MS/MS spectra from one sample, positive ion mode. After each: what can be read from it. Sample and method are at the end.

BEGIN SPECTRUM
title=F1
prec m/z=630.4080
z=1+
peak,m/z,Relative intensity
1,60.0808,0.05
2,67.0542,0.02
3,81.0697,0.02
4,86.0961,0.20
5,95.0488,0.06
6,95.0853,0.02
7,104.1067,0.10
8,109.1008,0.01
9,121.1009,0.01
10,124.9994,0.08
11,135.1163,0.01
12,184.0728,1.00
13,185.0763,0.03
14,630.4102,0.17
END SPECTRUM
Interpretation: Main product ions: 184.0728 C5H15NO4P+, 124.9994 C2H6O4P+, 104.1067 C5H14NO+, 86.0961 C5H12N+. Level 4: C33H61NO8P+. Elutes at 6.4 min.

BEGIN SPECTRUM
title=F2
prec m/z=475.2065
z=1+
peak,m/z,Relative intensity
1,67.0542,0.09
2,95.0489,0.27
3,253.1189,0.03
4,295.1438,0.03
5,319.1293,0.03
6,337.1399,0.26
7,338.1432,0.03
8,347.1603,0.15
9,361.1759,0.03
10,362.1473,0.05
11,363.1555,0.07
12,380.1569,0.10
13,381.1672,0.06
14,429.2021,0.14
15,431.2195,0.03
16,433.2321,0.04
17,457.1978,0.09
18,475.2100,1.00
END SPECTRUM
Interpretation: Ion C27H32NaO6+, likely [M+Na]+ of C27H32O6; structure open. Estimated probability 0.92. Elutes at 6.4 min.

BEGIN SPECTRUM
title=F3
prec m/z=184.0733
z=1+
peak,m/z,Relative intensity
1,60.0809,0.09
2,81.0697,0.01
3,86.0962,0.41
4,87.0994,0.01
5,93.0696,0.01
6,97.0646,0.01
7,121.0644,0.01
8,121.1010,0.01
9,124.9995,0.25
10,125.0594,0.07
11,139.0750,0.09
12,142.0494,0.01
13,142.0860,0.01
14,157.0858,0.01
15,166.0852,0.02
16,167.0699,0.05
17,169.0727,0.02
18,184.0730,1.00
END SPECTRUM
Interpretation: Main product ions: 124.9995 C2H6O4P+, 86.0962 C5H12N+, 60.0809 C3H10N+. Composition C5H15NO4P+; not identified further. Likely class: Organonitrogen compounds. Estimated probability 1.00. Elutes at 6.5 min.

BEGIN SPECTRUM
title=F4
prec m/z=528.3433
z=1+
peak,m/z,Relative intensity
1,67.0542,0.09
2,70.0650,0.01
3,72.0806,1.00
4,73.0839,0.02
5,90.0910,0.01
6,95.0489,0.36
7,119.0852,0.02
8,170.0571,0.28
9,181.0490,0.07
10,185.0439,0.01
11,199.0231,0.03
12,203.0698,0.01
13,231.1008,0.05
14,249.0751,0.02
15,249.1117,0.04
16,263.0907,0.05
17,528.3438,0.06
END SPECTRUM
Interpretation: Fragments: 231.1008 C14H15O3+, 170.0571 C4H13NO4P+, 95.0489 C6H7O+, 72.0806 C4H10N+, 67.0542 C5H7+. Composition C28H51NO6P+; not identified further. Estimated probability 0.94. Elutes at 6.5 min.

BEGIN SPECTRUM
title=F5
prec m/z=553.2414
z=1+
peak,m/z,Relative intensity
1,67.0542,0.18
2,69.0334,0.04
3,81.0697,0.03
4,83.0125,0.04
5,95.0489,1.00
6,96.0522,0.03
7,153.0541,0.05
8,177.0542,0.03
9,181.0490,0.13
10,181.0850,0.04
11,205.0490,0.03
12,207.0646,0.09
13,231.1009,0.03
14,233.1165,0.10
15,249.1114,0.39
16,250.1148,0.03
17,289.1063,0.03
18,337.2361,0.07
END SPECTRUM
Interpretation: Assigned ions: 249.1114 C14H17O4+, 95.0489 C6H7O+. Composition C31H37O9+; not identified further. Estimated probability 0.98. Elutes at 6.6 min.

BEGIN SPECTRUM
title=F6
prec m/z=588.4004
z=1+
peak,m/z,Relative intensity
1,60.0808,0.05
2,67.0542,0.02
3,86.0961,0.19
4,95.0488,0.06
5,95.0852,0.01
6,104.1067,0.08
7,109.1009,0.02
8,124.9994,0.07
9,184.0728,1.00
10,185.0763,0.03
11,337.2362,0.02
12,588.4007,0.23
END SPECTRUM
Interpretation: Peaks explained: 184.0728 C5H15NO4P+, 104.1067 C5H14NO+, 86.0961 C5H12N+. [M+H]+ of LPC 23:3, C31H58NO7P (rule-based lipid annotation). Elutes at 6.6 min.

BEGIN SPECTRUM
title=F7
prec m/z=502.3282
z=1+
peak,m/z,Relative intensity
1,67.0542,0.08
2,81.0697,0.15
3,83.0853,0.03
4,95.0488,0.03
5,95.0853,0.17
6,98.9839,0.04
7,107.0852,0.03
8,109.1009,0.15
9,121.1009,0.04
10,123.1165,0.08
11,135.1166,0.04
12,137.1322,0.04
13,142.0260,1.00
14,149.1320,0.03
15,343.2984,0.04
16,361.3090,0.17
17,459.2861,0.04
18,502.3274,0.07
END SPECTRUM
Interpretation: Fragments: 361.3090 C24H41O2+, 142.0260 C2H9NO4P+, 95.0853 C7H11+. Ion C26H49NO6P+, likely [M+H]+ of C26H48NO6P; structure open. Estimated probability 0.94. Elutes at 6.7 min.
Possible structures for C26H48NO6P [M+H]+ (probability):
- 10% CC1CCCCCCCCCCCCCCCC=CC(OP(=O)(O)OCCN)CC=CC(=O)O1 (in silico)
- 6% CC1CC=CCCC=CCCCCCCCCCCCCC(OP(=O)(O)OCCN)CC(=O)O1
- 84% not listed

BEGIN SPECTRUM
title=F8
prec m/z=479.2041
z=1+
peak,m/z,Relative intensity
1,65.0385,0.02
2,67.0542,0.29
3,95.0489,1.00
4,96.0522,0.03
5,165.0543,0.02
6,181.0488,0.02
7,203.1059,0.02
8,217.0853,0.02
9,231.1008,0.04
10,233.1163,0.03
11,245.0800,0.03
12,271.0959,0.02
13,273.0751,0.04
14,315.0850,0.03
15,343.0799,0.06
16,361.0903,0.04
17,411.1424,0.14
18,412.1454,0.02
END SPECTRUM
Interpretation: Fragments: 411.1424 C23H23O7+, 343.0799 C18H15O7+, 273.0751 C15H13O5+, 95.0489 C6H7O+, 67.0542 C5H7+. Composition C28H31O7+; not identified further. Likely class: Organooxygen compounds. Estimated probability 1.00. Elutes at 6.7 min.

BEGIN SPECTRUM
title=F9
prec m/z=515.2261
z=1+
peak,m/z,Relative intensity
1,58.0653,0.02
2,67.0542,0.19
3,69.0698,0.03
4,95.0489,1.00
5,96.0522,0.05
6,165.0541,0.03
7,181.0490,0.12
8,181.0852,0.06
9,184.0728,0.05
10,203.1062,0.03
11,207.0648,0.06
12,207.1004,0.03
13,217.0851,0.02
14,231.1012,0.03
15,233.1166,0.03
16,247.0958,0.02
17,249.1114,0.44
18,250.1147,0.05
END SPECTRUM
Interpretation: Main product ions: 249.1114 C14H17O4+, 95.0489 C6H7O+, 67.0542 C5H7+. Composition C28H35O9+; not identified further. Estimated probability 1.00. Elutes at 6.7 min.

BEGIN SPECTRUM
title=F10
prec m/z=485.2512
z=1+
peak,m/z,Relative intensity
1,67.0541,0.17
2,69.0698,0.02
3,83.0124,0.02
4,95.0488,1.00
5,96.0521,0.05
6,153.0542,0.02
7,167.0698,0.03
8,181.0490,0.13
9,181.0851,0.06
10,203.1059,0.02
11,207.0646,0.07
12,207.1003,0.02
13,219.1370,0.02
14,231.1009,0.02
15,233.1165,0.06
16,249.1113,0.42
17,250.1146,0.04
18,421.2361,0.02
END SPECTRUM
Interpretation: Fragment formulas: 249.1113 C14H17O4+, 95.0488 C6H7O+, 67.0541 C5H7+. Composition C28H37O7+; not identified further. Estimated probability 0.96. Elutes at 6.7 min.

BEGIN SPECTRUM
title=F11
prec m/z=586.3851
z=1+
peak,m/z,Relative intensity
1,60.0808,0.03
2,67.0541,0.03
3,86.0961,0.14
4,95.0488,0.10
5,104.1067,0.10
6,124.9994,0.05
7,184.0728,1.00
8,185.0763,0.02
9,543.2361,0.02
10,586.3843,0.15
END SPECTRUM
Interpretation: Peaks explained: 184.0728 C5H15NO4P+, 95.0488 C6H7O+, 86.0961 C5H12N+. Fragments are those of a lysophosphatidylcholine. Mass fits LPC 23:4, C31H56NO7P, as [M+H]+. Elutes at 6.8 min.

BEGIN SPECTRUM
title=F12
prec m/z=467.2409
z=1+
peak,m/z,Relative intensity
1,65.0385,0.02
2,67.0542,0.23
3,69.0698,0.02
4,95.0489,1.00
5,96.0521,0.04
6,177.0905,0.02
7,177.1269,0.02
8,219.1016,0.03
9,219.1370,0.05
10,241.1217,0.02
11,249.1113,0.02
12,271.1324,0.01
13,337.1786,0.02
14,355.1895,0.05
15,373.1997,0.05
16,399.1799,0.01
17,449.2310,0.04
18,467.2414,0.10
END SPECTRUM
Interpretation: Fragments: 95.0489 C6H7O+, 67.0542 C5H7+. Composition C28H35O6+; not identified further. Estimated probability 0.96. Elutes at 6.8 min.

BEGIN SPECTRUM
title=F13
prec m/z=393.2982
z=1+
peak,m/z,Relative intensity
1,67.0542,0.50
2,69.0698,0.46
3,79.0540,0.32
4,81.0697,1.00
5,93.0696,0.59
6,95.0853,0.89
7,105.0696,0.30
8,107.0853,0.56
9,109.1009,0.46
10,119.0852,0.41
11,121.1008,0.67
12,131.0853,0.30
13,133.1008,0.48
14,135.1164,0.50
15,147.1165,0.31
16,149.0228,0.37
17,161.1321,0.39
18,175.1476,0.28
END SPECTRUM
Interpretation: Composition C24H41O4+; not identified further. Estimated probability 1.00. Elutes at 6.9 min.

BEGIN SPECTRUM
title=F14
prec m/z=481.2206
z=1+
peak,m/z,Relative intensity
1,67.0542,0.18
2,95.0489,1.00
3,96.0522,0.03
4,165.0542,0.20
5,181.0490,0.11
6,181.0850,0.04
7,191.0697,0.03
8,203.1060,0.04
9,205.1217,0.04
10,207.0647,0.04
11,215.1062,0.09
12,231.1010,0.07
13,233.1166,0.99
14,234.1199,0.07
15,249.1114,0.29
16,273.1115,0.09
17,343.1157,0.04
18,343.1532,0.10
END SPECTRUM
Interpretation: Fragments: 233.1166 C14H17O3+, 95.0489 C6H7O+. Composition C28H33O7+; not identified further. Estimated probability 1.00. Elutes at 6.9 min.
Possible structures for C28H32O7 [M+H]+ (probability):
- 8% CC=CC=CC(=O)C12C(=O)C(C)=C(O)C(C)(O)C1C1C(=C(O)C=CC=CC)C(=O)C2(C)C(=O)C1C (in silico)
- 6% CC=CC=CC(=O)C12C(=O)C(C)=CC(C)(O)C1C1C(=C(O)C=CC=CC)C(=O)C2(C)C(=O)C1(C)O
- 86% not listed

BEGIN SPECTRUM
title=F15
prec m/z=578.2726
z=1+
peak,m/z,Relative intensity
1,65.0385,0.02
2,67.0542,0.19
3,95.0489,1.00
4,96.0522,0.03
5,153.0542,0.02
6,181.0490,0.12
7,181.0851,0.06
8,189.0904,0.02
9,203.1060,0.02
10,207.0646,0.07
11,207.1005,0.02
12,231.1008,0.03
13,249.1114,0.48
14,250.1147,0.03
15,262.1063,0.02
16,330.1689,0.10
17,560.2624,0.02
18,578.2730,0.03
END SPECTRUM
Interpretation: Main product ions: 330.1689 C19H24NO4+, 249.1114 C14H17O4+, 207.0646 C11H11O4+, 181.0490 C9H9O4+, 95.0489 C6H7O+, 67.0542 C5H7+. Composition C33H40NO8+; not identified further. Estimated probability 0.98. Elutes at 7.0 min.

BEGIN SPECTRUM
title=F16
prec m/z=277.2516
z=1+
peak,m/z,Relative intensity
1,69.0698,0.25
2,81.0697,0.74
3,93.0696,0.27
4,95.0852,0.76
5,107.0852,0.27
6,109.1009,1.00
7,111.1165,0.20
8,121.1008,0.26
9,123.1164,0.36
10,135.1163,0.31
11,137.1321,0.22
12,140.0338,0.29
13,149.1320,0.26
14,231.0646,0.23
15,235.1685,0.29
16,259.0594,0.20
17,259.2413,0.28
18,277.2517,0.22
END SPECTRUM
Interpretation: Main product ions: 109.1009 C8H13+, 95.0852 C7H11+, 81.0697 C6H9+. Composition C19H33O+; not identified further. Estimated probability 1.00. Elutes at 7.0 min.

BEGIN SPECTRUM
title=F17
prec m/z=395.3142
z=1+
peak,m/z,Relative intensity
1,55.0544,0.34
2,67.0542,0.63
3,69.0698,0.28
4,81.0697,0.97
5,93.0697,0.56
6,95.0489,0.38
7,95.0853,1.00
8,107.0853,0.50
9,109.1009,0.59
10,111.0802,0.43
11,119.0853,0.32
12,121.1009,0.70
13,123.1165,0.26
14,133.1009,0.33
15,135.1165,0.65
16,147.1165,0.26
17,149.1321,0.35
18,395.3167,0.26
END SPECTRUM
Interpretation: Assigned ions: 135.1165 C10H15+, 121.1009 C9H13+, 109.1009 C8H13+, 95.0853 C7H11+, 81.0697 C6H9+, 67.0542 C5H7+. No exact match. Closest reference: Methyl Deoxycholate, COC(=O)CCC(C)C1CCC2C3CCC4CC(O)CCC4(C)C3CC(O)C12C ([M+H]+ 407.3156), shifted by -12.0000 (-C). (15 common, 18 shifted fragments) So [M+H]+ of C24H42O4. Treat the relationship as a lead only. Elutes at 7.0 min.

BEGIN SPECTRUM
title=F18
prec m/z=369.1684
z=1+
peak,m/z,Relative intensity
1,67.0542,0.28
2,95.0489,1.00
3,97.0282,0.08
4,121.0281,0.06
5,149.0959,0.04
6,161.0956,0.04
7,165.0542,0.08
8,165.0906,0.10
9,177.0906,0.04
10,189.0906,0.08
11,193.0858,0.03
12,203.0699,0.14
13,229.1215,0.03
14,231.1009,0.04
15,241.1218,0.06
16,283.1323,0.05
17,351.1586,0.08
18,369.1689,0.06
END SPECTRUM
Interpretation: Assigned ions: 351.1586 C22H23O4+, 203.0699 C12H11O3+, 165.0906 C10H13O2+, 165.0542 C9H9O3+, 95.0489 C6H7O+, 67.0542 C5H7+. Composition C22H25O5+; not identified further. Estimated probability 0.98. Elutes at 7.0 min.

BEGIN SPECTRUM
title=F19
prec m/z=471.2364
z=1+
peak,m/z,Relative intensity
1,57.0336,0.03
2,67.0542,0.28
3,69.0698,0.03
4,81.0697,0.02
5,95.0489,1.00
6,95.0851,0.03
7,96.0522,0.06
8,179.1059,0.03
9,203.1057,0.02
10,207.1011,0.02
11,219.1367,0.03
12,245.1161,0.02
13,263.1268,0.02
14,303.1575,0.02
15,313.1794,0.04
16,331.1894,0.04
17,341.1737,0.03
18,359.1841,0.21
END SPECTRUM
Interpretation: Fragment formulas: 359.1841 C21H27O5+, 331.1894 C20H27O4+, 95.0489 C6H7O+, 67.0542 C5H7+. Composition C27H35O7+; not identified further. Estimated probability 0.99. Elutes at 7.0 min.

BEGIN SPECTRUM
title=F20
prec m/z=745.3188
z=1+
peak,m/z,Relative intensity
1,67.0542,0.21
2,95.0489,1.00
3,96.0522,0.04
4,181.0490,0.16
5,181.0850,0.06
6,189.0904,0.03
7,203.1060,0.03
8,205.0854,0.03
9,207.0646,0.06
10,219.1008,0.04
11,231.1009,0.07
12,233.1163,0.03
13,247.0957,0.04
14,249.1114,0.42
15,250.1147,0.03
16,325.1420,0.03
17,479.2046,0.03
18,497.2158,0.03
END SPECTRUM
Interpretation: Fragment formulas: 249.1114 C14H17O4+, 95.0489 C6H7O+, 67.0542 C5H7+. Composition C42H49O12+; not identified further. Estimated probability 0.97. Elutes at 7.0 min.

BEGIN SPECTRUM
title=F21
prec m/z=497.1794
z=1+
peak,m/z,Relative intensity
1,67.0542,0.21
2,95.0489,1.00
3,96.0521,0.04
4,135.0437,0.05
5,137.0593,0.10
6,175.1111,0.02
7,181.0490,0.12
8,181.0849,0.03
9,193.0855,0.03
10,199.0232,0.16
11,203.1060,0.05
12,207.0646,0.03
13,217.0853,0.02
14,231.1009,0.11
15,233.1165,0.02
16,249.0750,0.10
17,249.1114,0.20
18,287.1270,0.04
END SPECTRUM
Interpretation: Assigned ions: 249.1114 C14H17O4+, 199.0232 C8H7O6+, 95.0489 C6H7O+, 67.0542 C5H7+. Composition C27H29O9+; not identified further. Estimated probability 0.97. Elutes at 7.1 min.

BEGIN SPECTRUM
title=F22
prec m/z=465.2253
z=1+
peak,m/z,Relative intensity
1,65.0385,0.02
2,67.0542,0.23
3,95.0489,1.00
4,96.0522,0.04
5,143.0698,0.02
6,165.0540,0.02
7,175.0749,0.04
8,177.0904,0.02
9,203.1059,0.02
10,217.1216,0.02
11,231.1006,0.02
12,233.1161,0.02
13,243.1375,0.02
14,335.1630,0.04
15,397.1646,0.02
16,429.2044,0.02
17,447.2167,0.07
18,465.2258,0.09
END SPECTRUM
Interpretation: Assigned ions: 447.2167 C28H31O5+, 335.1630 C22H23O3+, 175.0749 C11H11O2+, 95.0489 C6H7O+, 67.0542 C5H7+. Composition C28H33O6+; not identified further. Estimated probability 0.99. Elutes at 7.1 min.

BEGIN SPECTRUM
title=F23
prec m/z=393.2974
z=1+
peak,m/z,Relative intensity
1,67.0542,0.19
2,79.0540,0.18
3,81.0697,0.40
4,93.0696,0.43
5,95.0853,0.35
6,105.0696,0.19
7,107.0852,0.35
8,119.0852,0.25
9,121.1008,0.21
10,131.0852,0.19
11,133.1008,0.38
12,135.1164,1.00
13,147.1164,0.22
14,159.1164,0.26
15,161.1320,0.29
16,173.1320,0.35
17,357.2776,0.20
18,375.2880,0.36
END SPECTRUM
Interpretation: Main product ions: 135.1164 C10H15+, 93.0696 C7H9+. Ion formula probably C24H41O4+. Estimated probability 0.80. Elutes at 7.3 min.

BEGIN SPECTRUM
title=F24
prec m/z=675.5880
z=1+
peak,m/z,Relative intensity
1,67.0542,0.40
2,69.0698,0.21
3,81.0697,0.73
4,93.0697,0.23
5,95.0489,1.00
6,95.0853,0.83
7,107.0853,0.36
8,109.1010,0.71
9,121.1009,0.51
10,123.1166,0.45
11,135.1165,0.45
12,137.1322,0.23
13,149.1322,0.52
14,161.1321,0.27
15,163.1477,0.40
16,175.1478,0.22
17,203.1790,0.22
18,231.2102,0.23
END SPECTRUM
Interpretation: Main product ions: 95.0853 C7H11+, 95.0489 C6H7O+, 81.0697 C6H9+. Formula only (level 4): C43H78O5, [M+H]+. Elutes at 7.3 min.

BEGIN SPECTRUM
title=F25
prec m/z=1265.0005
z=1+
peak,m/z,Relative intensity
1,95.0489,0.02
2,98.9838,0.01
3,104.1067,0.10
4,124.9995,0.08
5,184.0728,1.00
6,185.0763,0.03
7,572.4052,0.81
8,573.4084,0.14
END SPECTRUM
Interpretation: No annotation. Elutes at 7.3 min.

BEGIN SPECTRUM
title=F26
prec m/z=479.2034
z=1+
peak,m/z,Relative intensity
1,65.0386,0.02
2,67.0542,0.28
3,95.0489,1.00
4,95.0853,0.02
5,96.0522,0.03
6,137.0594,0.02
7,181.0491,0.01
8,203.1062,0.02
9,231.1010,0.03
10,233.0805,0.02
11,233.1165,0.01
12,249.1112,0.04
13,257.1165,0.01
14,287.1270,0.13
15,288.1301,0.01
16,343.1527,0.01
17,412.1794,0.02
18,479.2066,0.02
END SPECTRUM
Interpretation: Peaks explained: 231.1010 C14H15O3+, 95.0489 C6H7O+, 67.0542 C5H7+, 65.0386 C5H5+. [M+H-H2O]+, C28H32O8, CC=CC=CC(=O)C1C(C2(C)OC(=O)C(C)=C2O)C2C(=C(O)C=CC=CC)C(=O)C1(C)C(=O)C2(C)O, bisorbibutenolide [level 2]. (Organoheterocyclic compounds / Dihydrofurans). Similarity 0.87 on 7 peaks. Elutes at 7.4 min.

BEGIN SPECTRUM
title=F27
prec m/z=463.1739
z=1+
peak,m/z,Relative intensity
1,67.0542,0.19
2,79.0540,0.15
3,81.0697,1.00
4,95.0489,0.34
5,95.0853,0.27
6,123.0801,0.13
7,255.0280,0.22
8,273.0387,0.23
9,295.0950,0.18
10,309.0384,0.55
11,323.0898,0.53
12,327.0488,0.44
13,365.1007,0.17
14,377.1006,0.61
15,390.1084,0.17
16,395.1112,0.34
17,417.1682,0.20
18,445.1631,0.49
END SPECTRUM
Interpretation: Fragment formulas: 377.1006 C22H17O6+, 309.0384 C17H9O6+, 81.0697 C6H9+. Composition C27H27O7+; not identified further. Estimated probability 0.98. Elutes at 7.4 min.

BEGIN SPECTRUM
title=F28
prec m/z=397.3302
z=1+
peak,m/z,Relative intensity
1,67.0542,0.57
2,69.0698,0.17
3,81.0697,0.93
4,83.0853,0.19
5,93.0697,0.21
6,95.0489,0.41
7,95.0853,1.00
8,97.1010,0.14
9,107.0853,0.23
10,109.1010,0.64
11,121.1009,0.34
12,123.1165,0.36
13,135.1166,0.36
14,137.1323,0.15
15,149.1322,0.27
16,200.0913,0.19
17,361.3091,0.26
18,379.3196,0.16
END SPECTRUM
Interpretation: Peaks explained: 109.1010 C8H13+, 95.0853 C7H11+, 81.0697 C6H9+, 67.0542 C5H7+. Level 3: related to FA 20:2, with +C4H8O2 (+88.0524 Da). 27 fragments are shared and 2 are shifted. That gives C24H44O4 ([M+H]+). The formula is firmer than the structure. Elutes at 7.4 min.

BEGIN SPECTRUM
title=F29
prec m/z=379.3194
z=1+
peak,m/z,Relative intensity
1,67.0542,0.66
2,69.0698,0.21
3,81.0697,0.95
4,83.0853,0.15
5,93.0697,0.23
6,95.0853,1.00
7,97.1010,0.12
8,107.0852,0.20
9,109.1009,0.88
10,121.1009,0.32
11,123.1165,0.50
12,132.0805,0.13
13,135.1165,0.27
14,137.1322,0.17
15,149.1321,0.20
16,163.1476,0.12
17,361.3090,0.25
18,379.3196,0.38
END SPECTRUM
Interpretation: Assigned ions: 109.1009 C8H13+, 95.0853 C7H11+, 81.0697 C6H9+, 67.0542 C5H7+. Composition C24H43O3+; not identified further. Estimated probability 0.98. Co-elutes with F28, which gives this ion as a fragment: possibly formed in the source. Elutes at 7.4 min.

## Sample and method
Source given for the study: Alternaria
MS platform: Q Exactive
Preparation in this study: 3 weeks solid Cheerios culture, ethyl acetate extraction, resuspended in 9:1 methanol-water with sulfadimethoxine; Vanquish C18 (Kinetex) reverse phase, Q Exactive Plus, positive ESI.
Time: 3 weeks
Extract: ethyl acetate
Method: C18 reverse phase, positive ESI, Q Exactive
Material: fungal culture extract
Project: Chemical and Genetic Fungal Diversity
Keywords: LCMS, ALTERNARIA
